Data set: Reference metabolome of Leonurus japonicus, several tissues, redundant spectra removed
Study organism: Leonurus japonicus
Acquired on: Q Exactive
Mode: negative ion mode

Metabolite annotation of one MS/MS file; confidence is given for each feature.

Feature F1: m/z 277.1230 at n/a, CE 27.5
strong (>30%): 133.0695 [C6H13OS- (C5H8N2O3 lost)] 143.0464 [C5H7N2O3- (C6H14OS lost)] 277.1230 [C11H21N2O4S- precursor]
medium (5-30%): 58.0298 [C2H4NO-] 59.0138 [C2H3O2-] 71.0139 [C3H3O2-] 89.0245 [C3H5O3- (C8H16N2OS lost)] 99.0565 [C4H7N2O- (C7H14O3S lost)] 101.0245 [C4H5O3- (C7H16N2OS lost)] 113.0245 [C5H5O3- (C6H16N2OS lost)]
Interpretation: The ion is C11H21N2O4S-. Class: Carboxylic acids and derivatives. (p = 0.98)

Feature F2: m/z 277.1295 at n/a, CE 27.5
strong (>30%): 59.0138 [C2H3O2-]
medium (5-30%): 71.0139 [C3H3O2-] 101.0245 [C4H5O3- (C8H16O4 lost)] 235.1187 [C10H19O6- (C2H2O lost)]
weak (<5%): 73.0295 [C3H5O2-] 85.0296 [C4H5O2- (C8H16O5 lost)] 113.0246 123.0455 146.0823 189.0562
Interpretation: C12H21O7-; most likely C12H22O7 as [M-H]-. No structure assigned. (p = 0.94)

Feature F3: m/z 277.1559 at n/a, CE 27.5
strong (>30%): 129.1036 [C6H13N2O- (C9H8O2 lost)] 277.1559 [C15H21N2O3- precursor]
medium (5-30%): 91.0554 [C7H7- (C8H14N2O3 lost)] 112.0768 [C6H10NO- (C9H11NO2 lost)] 130.0874 [C6H12NO2- (C9H9NO lost)] 147.0454 [C9H7O2- (C6H14N2O lost)] 164.0718 [C9H10NO2- (C6H11NO lost)] 233.1660 [C14H21N2O- (CO2 lost)]
weak (<5%): 82.0663 145.0296 [C9H5O2- (C6H16N2O lost)]
Interpretation: The ion is C15H21N2O3-. Class: Carboxylic acids and derivatives. (p = 1.00)

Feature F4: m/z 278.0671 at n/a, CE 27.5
strong (>30%): 123.0453 [C7H7O2- (C6H5NO4 lost)] 150.0562 [C8H8NO2- (C5H4O4 lost)] 173.0610 [C11H9O2- (C2H3NO4 lost)] 234.0772 [C12H12NO4- (CO2 lost)] 278.0674 [C13H12NO6- precursor]
medium (5-30%): 59.0139 [C2H3O2-] 82.0299 [C4H4NO- (C9H8O5 lost)] 109.0295 [C6H5O2- (C7H7NO4 lost)] 176.0482 [C10H8O3-•] 216.0668 [C12H10NO3- (CH2O3 lost)]
Interpretation: C13H12NO6-; most likely C13H13NO6 as [M-H]-. No structure assigned. (p = 0.95)

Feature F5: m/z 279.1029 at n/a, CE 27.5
strong (>30%): 279.1028 [C18H15O3- precursor]
medium (5-30%): 233.0972 [C17H13O- (CH2O2 lost)] 261.0923 [C18H13O2- (H2O lost)]
weak (<5%): 134.8950 197.0606 [C13H9O2- (C5H6O lost)] 207.0814 [C15H11O- (C3H4O2 lost)] 231.0817 [C17H11O- (CH4O2 lost)] 243.7896 259.0762 262.0954
Interpretation: The ion is C18H15O3-. (p = 0.99)

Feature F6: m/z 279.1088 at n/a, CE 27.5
strong (>30%): 59.0139 [C2H3O2-] 117.0559 [C5H9O3- (C6H10O5 lost)] 279.1087 [C11H19O8- precursor]
medium (5-30%): 71.0139 [C3H3O2-] 82.0300 89.0245 [C3H5O3- (C8H14O5 lost)] 99.0453 [C5H7O2- (C6H12O6 lost)] 101.0246 [C4H5O3- (C7H14O5 lost)] 123.0454 [C7H7O2- (C4H12O6 lost)] 236.0929
Interpretation: C11H19O8-; most likely C11H20O8 as [M-H]-. No structure assigned. (p = 0.94)

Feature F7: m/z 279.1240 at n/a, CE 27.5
strong (>30%): 249.0768 [C13H13O5- (C2H6 lost)] 264.1003 [C14H16O5-•] 279.1242 [C15H19O5- precursor]
medium (5-30%): 95.0139 [C5H3O2- (C10H16O3 lost)] 137.0245 [C7H5O3- (C8H14O2 lost)] 139.0039 181.0142 [C8H5O5- (C7H14 lost)] 182.0223 197.0458 [C9H9O5- (C6H10 lost)] 221.0820 [C12H13O4- (C3H6O lost)]
Interpretation: C15H19O5-; most likely C15H20O5 as [M-H]-. No structure assigned. Class: Benzene and substituted derivatives. (p = 0.99).
Possible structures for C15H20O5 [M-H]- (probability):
- 0.19 COc1cc(C(=O)OC2CCCCC2)cc(OC)c1O (in silico)
- 0.04 CCC=CCCOC(=O)c1cc(OC)c(O)c(OC)c1 (in silico)
- 0.77 none of these

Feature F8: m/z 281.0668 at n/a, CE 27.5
strong (>30%): 134.0375 [C8H6O2-•] 193.0507 [C10H9O4- (C3H4O3 lost)]
medium (5-30%): 87.0088 [C3H3O3- (C10H10O4 lost)] 96.9601 105.0195 [C3H5O4- (C10H8O3 lost)] 117.0348 [C8H5O- (C5H8O6 lost)] 135.0301 149.0609 [C9H9O2- (C4H4O5 lost)] 163.0401 237.1494
Interpretation: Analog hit: feruloyl malate | COc1cc(C=CC(=O)OC(CC(=O)O)C(=O)O)ccc1O | [M-H]- | delta -27.9949 | -CO. Formula C13H14O7, [M-H]-. Treat the relationship as a lead only.

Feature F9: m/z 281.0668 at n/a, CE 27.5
strong (>30%): 119.0504 [C8H7O- (C5H6O6 lost)] 163.0402 [C9H7O3- (C4H6O4 lost)]
medium (5-30%): 75.0088 [C2H3O3-] 87.0088 [C3H3O3- (C10H10O4 lost)] 117.0196 [C4H5O4- (C9H8O3 lost)] 135.0301 [C4H7O5- (C9H6O2 lost)] 135.0453 [C8H7O2- (C5H6O5 lost)] 161.0249 [C9H5O3- (C4H8O4 lost)] 179.0350 [C9H7O4- (C4H6O3 lost)]
weak (<5%): 221.0460 [C11H9O5- (C2H4O2 lost)]
Interpretation: C13H13O7-; most likely C13H14O7 as [M-H]-. No structure assigned. Class: Cinnamic acids and derivatives. (p = 0.98).
Possible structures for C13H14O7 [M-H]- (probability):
- 0.06 O=C(C=Cc1ccc(O)cc1)OC(C(=O)O)C(O)CO (in silico)
- 0.05 O=C(C=Cc1ccc(O)cc1)OC(CO)C(O)C(=O)O (in silico)
- 0.04 O=C(C=Cc1ccc(O)cc1)OCC(O)C(O)C(=O)O (in silico)
- 0.85 none of these

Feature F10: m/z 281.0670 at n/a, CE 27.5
strong (>30%): 117.0196 [C4H5O4- (C9H8O3 lost)] 119.0504 [C8H7O- (C5H6O6 lost)] 163.0403 [C9H7O3- (C4H6O4 lost)]
medium (5-30%): 71.0139 [C3H3O2-] 73.0294 [C3H5O2-] 87.0088 [C3H3O3- (C10H10O4 lost)] 135.0302 [C4H7O5- (C9H6O2 lost)] 135.0453 [C8H7O2- (C5H6O5 lost)] 161.0245 [C9H5O3- (C4H8O4 lost)] 179.0352 [C9H7O4- (C4H6O3 lost)]
Interpretation: The ion is C13H13O7-. Class: Cinnamic acids and derivatives. (p = 1.00)

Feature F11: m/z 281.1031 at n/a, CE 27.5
strong (>30%): 71.0139 [C3H3O2-] 85.0296 [C4H5O2- (C10H12O4 lost)] 113.0246 [C5H5O3- (C9H12O3 lost)] 119.0504 [C8H7O- (C6H10O5 lost)] 281.1058 [C14H17O6- precursor]
medium (5-30%): 59.0138 [C2H3O2-] 73.0295 [C3H5O2-] 83.0139 [C4H3O2- (C10H14O4 lost)] 95.0139 [C5H3O2- (C9H14O4 lost)] 101.0245 [C4H5O3- (C10H12O3 lost)]
Interpretation: C14H17O6-; most likely C14H18O6 as [M-H]-. No structure assigned. (p = 0.96).
Possible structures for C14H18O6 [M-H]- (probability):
- 0.08 OCC1OC2OCC(c3ccccc3)OC2C(O)C1O
- 0.04 OC1OC2COCC(c3ccccc3)OC2C(O)C1O
- 0.04 OCC1OC(c2ccccc2)OC(C2COCO2)C1O
- 0.84 none of these

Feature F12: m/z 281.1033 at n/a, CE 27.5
strong (>30%): 71.0139 [C3H3O2-] 165.0922 [C10H13O2- (C4H4O4 lost)]
medium (5-30%): 81.0710 [C6H9-] 115.0039 [C4H3O4- (C10H14O2 lost)]
weak (<5%): 84.0217 121.1025 [C9H13- (C5H4O6 lost)] 166.0956
Interpretation: The ion is C14H17O6-. (p = 0.98)

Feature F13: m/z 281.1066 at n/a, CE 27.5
strong (>30%): 71.0139 [C3H3O2-] 85.0296 [C4H5O2- (C7H16O4S lost)] 113.0246 [C5H5O3- (C6H16O3S lost)] 119.0504 [C8H7O- (C3H14O5S lost)] 161.0641 [C7H13O2S- (C4H8O4 lost)] 263.0959 [C11H19O5S- (H2O lost)] 281.1064 [C11H21O6S- precursor]
medium (5-30%): 93.0014 [C2H5O2S- (C9H16O4 lost)] 101.0245 [C4H5O3- (C7H16O3S lost)] 117.0379 [C5H9OS- (C6H12O5 lost)]
Interpretation: C11H21O6S-; most likely C11H22O6S as [M-H]-. No structure assigned. (p = 0.80).
Possible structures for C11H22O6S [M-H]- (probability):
- 0.18 2-(hydroxymethyl)-6-(5-sulfanylpentoxy)oxane-3,4,5-triol, OCC1OC(OCCCCCS)C(O)C(O)C1O
- 0.12 CC(O)CC(C)SC1OC(CO)C(O)C(O)C1O
- 0.70 none of these

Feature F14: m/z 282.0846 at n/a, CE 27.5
strong (>30%): 133.0157 150.0422 [C5H4N5O- (piece *n1cnc2c(O)nc(=N)[nH]c21)]
medium (5-30%): 108.0205 [C4H2N3O- (C6H10N2O4 lost)] 126.0311 [C4H4N3O2- (C6H8N2O3 lost)] 282.0847 [C10H12N5O5- precursor]
weak (<5%): 59.0138 107.0365 [C4H3N4- (C6H9NO5 lost)] 151.0469 201.0260 268.0377
Interpretation: [M-H]-, C10H13N5O5, C1(O)C(O)C(CO)OC1n1cnc2c(O)nc(=N)[nH]c21, Guanosine [level 2]. Class: Nucleosides, nucleotides, and analogues / Purine nucleosides.

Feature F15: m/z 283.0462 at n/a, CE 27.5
strong (>30%): 123.0454 [C7H7O2- (C5H4O6 lost)] 167.0351 [C8H7O4- (C4H4O4 lost)]
medium (5-30%): 71.0138 [C3H3O2-] 91.0190 108.0218 [C6H4O2-•] 115.0038 [C4H3O4- (C8H8O4 lost)] 152.0119 268.0380
weak (<5%): 65.0032 168.0388
Interpretation: C12H11O8-; most likely C12H12O8 as [M-H]-. No structure assigned. Class: Benzene and substituted derivatives. (p = 1.00).
Possible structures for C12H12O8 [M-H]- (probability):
- 0.21 COc1cc(C(=O)OC(CC(=O)O)C(=O)O)ccc1O (in silico)
- 0.79 none of these

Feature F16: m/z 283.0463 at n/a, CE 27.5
strong (>30%): 123.0454 [C7H7O2- (C5H4O6 lost)] 167.0351 [C8H7O4- (C4H4O4 lost)] 268.0379
medium (5-30%): 71.0139 [C3H3O2-] 91.0190 108.0218 115.0039 [C4H3O4- (C8H8O4 lost)] 152.0118 163.0036
weak (<5%): 168.0387
Interpretation: C12H11O8-; most likely C12H12O8 as [M-H]-. No structure assigned. Class: Benzene and substituted derivatives. (p = 0.99).
Possible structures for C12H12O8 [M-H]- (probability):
- 0.21 COc1cc(C(=O)OC(CC(=O)O)C(=O)O)ccc1O (in silico)
- 0.79 none of these

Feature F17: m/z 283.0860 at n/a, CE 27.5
strong (>30%): 96.9602 [HO4S- (C10H18O3 lost)] 268.0378
medium (5-30%): 283.0863 [C10H19O7S- precursor]
weak (<5%): 110.0013 157.1239 163.0040 165.9908 184.0533 203.1291 [C10H19O4- (SO3 lost)] 269.0408
Interpretation: C10H19O7S-; most likely C10H20O7S as [M-H]-. No structure assigned. (p = 0.95)

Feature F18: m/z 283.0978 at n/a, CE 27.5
strong (>30%): 135.0454 [C8H7O2- (piece *C=Cc1ccc(O)c(O)c1)] 161.0246 [C9H5O3- (piece *C(=O)C=Cc1ccc(O)c(O)c1)] 179.0351 [C9H7O4- caffeate] 268.0379 283.0977 [C17H15O4- precursor]
medium (5-30%): 133.0297 [C8H5O2- (piece *C=Cc1ccc(O)c(O)c1)] 134.0378 [C8H6O2-•] 163.0038
weak (<5%): 239.0345 269.0415
Interpretation: Caffeic acid phenethyl ester, O=C(C=Cc1ccc(O)c(O)c1)OCCc1ccccc1; C17H16O4, [M-H]-. No standard was run. Class: Cinnamic acids and derivatives. (p = 0.93).
Possible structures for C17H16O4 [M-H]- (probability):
- 0.93 Caffeic acid phenethyl ester, O=C(C=Cc1ccc(O)c(O)c1)OCCc1ccccc1
- 0.07 none of these

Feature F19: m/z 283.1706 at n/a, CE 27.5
strong (>30%): 107.0504 [C7H7O- (C12H16O lost)] 163.1130 [C11H15O- (C8H8O lost)] 283.1704 [C19H23O2- precursor]
medium (5-30%): 268.0376
weak (<5%): 108.0538 163.0041 164.1163
Interpretation: The ion is C19H23O2-. Class: Benzene and substituted derivatives. (p = 1.00)

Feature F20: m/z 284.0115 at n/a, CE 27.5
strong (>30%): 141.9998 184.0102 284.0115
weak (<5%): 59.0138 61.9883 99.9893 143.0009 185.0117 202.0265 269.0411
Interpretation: Not annotated.

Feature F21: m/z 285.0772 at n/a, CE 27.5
strong (>30%): 119.0504 [C8H7O- (C8H6O4 lost)] 165.0194 [C8H5O4- (C8H8O lost)] 285.0769 [C16H13O5- precursor]
medium (5-30%): 65.0033 [C4HO-] 93.0347 [C6H5O- (piece *c1ccc(O)cc1)] 97.0296 [C5H5O2- (C11H8O3 lost)]
weak (<5%): 89.0033 120.0539 121.0297 [C7H5O2- (C9H8O3 lost)] 149.9961
Interpretation: C16H14O5, seen as [M-H]-. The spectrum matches Sakuranetin, COc1cc(O)c2c(c1)OC(c1ccc(O)cc1)CC2=O (MSI level 2). Class: Phenylpropanoids and polyketides / Flavonoids.

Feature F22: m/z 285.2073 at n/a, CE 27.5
strong (>30%): 285.2073 [C16H29O4- precursor]
weak (<5%): 97.0659 [C6H9O- (C10H20O3 lost)] 99.0816 [C6H11O- (C10H18O3 lost)] 110.0009 141.1287 [C9H17O- (C7H12O3 lost)] 255.1029 265.1809 267.1973 [C16H27O3- (H2O lost)] 269.1176 270.1264
Interpretation: The ion is C16H29O4-. (p = 0.99)

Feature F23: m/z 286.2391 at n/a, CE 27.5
strong (>30%): 286.2390 [C16H32NO3- precursor]
weak (<5%): 74.0612 [C3H8NO-] 117.0711 [C9H9- (C7H23NO3 lost)] 137.0247 164.9825 181.0141 240.2331 [C15H30NO- (CH2O2 lost)] 242.2129 [C14H28NO2- (C2H4O lost)] 268.2287 [C16H30NO2- (H2O lost)] 269.0461
Interpretation: The ion is C16H32NO3-. (p = 1.00)

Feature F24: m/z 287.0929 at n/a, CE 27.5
strong (>30%): 287.0927 [C16H15O5- precursor]
medium (5-30%): 240.0430 [C14H8O4-•] 255.0665 [C15H11O4- (CH4O lost)]
weak (<5%): 197.0610 [C13H9O2- (C3H6O3 lost)] 199.0769 [C13H11O2- (C3H4O3 lost)] 200.0842 [C13H12O2-•] 227.0361 [C13H7O4- (C3H8O lost)] 227.0713 [C14H11O3- (C2H4O2 lost)] 241.0509 [C14H9O4- (C2H6O lost)] 258.0532 [C14H10O5-•]
Interpretation: The ion is C16H15O5-. (p = 1.00)

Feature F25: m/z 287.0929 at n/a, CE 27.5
strong (>30%): 255.0665 [C15H11O4- (CH4O lost)] 287.0927 [C16H15O5- precursor]
medium (5-30%): 185.0610 [C12H9O2- (C4H6O3 lost)] 189.0559 [C11H9O3- (C5H6O2 lost)] 199.0764 [C13H11O2- (C3H4O3 lost)] 200.0844 [C13H12O2-•] 212.0481 227.0716 [C14H11O3- (C2H4O2 lost)] 240.0430 [C14H8O4-•]
weak (<5%): 259.0979 [C15H15O4- (CO lost)]
Interpretation: The ion is C16H15O5-. (p = 1.00)

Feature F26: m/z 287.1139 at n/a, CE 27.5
strong (>30%): 171.1029 [C9H15O3- (C4H4O4 lost)]
medium (5-30%): 71.0139 [C3H3O2-] 115.0038 [C4H3O4- (C9H16O3 lost)] 125.0974 [C8H13O- (C5H6O6 lost)]
weak (<5%): 123.0819 172.1063 269.0458
Interpretation: C13H19O7-; most likely C13H20O7 as [M-H]-. No structure assigned. (p = 0.98)

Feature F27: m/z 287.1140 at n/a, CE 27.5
strong (>30%): 171.1028 [C9H15O3- (C4H4O4 lost)]
medium (5-30%): 71.0139 [C3H3O2-] 111.0818 [C7H11O- (C6H8O6 lost)] 115.0039 [C4H3O4- (C9H16O3 lost)] 125.0972 [C8H13O- (C5H6O6 lost)]
weak (<5%): 57.0344 59.0137 109.0659 172.1058 269.0459
Interpretation: C13H19O7-; most likely C13H20O7 as [M-H]-. No structure assigned. (p = 0.98)

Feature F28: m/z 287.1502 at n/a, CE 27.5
strong (>30%): 59.0139 [C2H3O2-] 85.0296 [C4H5O2-] 287.1503 [C14H23O6- precursor]
medium (5-30%): 57.0345 [C3H5O-] 97.0660 [C6H9O- (C8H14O5 lost)] 111.0454 [C6H7O2- (C8H16O4 lost)] 185.0818 [C9H13O4- (C5H10O2 lost)]
weak (<5%): 71.0138 83.0504 [C5H7O-] 109.0660 [C7H9O- (C7H14O5 lost)]
Interpretation: C14H23O6-; most likely C14H24O6 as [M-H]-. No structure assigned. (p = 0.99)

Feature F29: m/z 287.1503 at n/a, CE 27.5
strong (>30%): 59.0139 [C2H3O2-] 85.0296 [C4H5O2-] 287.1503 [C14H23O6- precursor]
medium (5-30%): 57.0345 [C3H5O-] 97.0659 [C6H9O- (C8H14O5 lost)] 185.0816 [C9H13O4- (C5H10O2 lost)]
weak (<5%): 83.0502 84.0218 109.0659 111.0451 [C6H7O2- (C8H16O4 lost)]
Interpretation: C14H23O6-; most likely C14H24O6 as [M-H]-. No structure assigned. (p = 0.99)

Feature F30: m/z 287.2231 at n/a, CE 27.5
strong (>30%): 287.2230 [C16H31O4- precursor]
weak (<5%): 99.0816 [C6H11O- (C10H20O3 lost)] 136.9885 141.1286 [C9H17O- (C7H14O3 lost)] 155.1444 [C10H19O- (C6H12O3 lost)] 164.9834 241.2178 [C15H29O2- (CH2O2 lost)] 269.0459 269.2123 [C16H29O3- (H2O lost)] 285.2074
Interpretation: The ion is C16H31O4-. Class: Fatty Acyls. (p = 1.00)

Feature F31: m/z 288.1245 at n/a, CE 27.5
strong (>30%): 230.0824 [C13H12NO3- (C3H6O lost)] 258.0771 [C14H12NO4- (C2H6 lost)] 288.1243 [C16H18NO4- precursor]
medium (5-30%): 147.0453 [C9H7O2- (C7H11NO2 lost)] 187.0764 [C12H11O2- (C4H7NO2 lost)] 198.0561 [C12H8NO2- (C4H10O2 lost)] 215.0715 [C13H11O3- (C3H7NO lost)]
weak (<5%): 131.0503 [C9H7O- (C7H11NO3 lost)] 214.0872 [C13H12NO2- (C3H6O2 lost)] 216.0660 [C12H10NO3- (C4H8O lost)]
Interpretation: C16H18NO4-; most likely C16H19NO4 as [M-H]-. No structure assigned. (p = 0.99)

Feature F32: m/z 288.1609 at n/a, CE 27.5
strong (>30%): 134.0250 [C7H4NO2- (C10H18O lost)] 136.0406 [C7H6NO2- (C10H16O lost)] 288.1608 [C17H22NO3- precursor]
medium (5-30%): 109.0297 [C6H5O2- (C11H17NO lost)] 135.0332 [C7H5NO2-•] 176.0358 [C9H6NO3- (C8H16 lost)]
weak (<5%): 81.0347 [C5H5O-] 108.0456 [C6H6NO- (C11H16O2 lost)] 137.0246 [C7H5O3- (C10H17N lost)] 149.0484
Interpretation: C17H22NO3-; most likely C17H23NO3 as [M-H]-. No structure assigned. (p = 0.97)

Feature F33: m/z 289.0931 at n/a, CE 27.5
strong (>30%): 111.0817 [C7H11O- (C5H6O7 lost)] 173.0819 [C8H13O4- (C4H4O4 lost)]
medium (5-30%): 71.0139 [C3H3O2-] 83.0502 [C5H7O-] 115.0036 [C4H3O4- (C8H14O4 lost)]
weak (<5%): 57.0345 59.0137 85.0295 129.0924 174.0856
Interpretation: C12H17O8-; most likely C12H18O8 as [M-H]-. No structure assigned. Class: Hydroxy acids and derivatives. (p = 0.99).
Possible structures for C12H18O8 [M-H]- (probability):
- 0.17 O=C(O)CCCCCCC(=O)OC(CC(=O)O)C(=O)O (in silico)
- 0.83 none of these

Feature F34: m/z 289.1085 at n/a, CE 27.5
strong (>30%): 213.0922 [C14H13O2- (C2H4O3 lost)] 215.0713 [C13H11O3- (C3H6O2 lost)] 289.1084 [C16H17O5- precursor]
medium (5-30%): 187.0764 [C12H11O2- (C4H6O3 lost)] 200.0480 [C12H8O3-•] 216.0749 245.1183 [C15H17O3- (CO2 lost)]
weak (<5%): 172.0531 198.0687 201.0545
Interpretation: The ion is C16H17O5-. (p = 1.00)

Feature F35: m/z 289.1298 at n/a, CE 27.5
strong (>30%): 71.0139 [C3H3O2-] 173.1184 [C9H17O3- (C4H4O4 lost)]
medium (5-30%): 115.0038 [C4H3O4- (C9H18O3 lost)]
weak (<5%): 127.1131 [C8H15O- (C5H6O6 lost)] 155.1079 174.1218
Interpretation: C13H21O7-; most likely C13H22O7 as [M-H]-. No structure assigned. Class: Hydroxy acids and derivatives. (p = 0.99)

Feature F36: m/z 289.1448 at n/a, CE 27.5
strong (>30%): 134.0376 [C8H6O2-•] 137.0245 [C7H5O3- (C10H16O lost)] 289.1454 [C17H21O4- precursor]
medium (5-30%): 121.0297 [C7H5O2- (C10H16O2 lost)] 133.0298 [C8H5O2- (C9H16O2 lost)] 135.0453 [C8H7O2- (C9H14O2 lost)] 139.0402 [C7H7O3- (C10H14O lost)] 161.0245 [C9H5O3- (C8H16O lost)] 178.0274 [C9H6O4-•] 245.1545 [C16H21O2- (CO2 lost)]
Interpretation: C17H21O4-; most likely C17H22O4 as [M-H]-. No structure assigned. Class: Cinnamic acids and derivatives. (p = 0.99).
Possible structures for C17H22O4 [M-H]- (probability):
- 0.13 CCCCCC=CCOC(=O)C=Cc1ccc(O)c(O)c1 (in silico)
- 0.87 none of these

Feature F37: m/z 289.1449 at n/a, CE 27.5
strong (>30%): 134.0376 [C8H6O2-•] 137.0246 [C7H5O3- (C10H16O lost)] 289.1447 [C17H21O4- precursor]
medium (5-30%): 121.0297 [C7H5O2- (C10H16O2 lost)] 133.0297 [C8H5O2- (C9H16O2 lost)] 135.0457 [C8H7O2- (C9H14O2 lost)] 139.0404 [C7H7O3- (C10H14O lost)] 161.0243 [C9H5O3- (C8H16O lost)] 178.0274 [C9H6O4-•] 245.1542 [C16H21O2- (CO2 lost)]
Interpretation: C17H21O4-; most likely C17H22O4 as [M-H]-. No structure assigned. Class: Cinnamic acids and derivatives. (p = 0.99).
Possible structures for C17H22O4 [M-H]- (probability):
- 0.13 CCCCCC=CCOC(=O)C=Cc1ccc(O)c(O)c1 (in silico)
- 0.87 none of these

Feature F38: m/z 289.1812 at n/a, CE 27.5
strong (>30%): 233.1549 [C15H21O2- (C3H4O lost)] 289.1811 [C18H25O3- precursor]
medium (5-30%): 119.0868 [C9H11- (C9H14O3 lost)] 160.0897 [C11H12O-•]
weak (<5%): 125.0975 145.0659 234.1584 245.1915 [C17H25O- (CO2 lost)] 261.1135 271.1715
Interpretation: The ion is C18H25O3-. (p = 1.00)
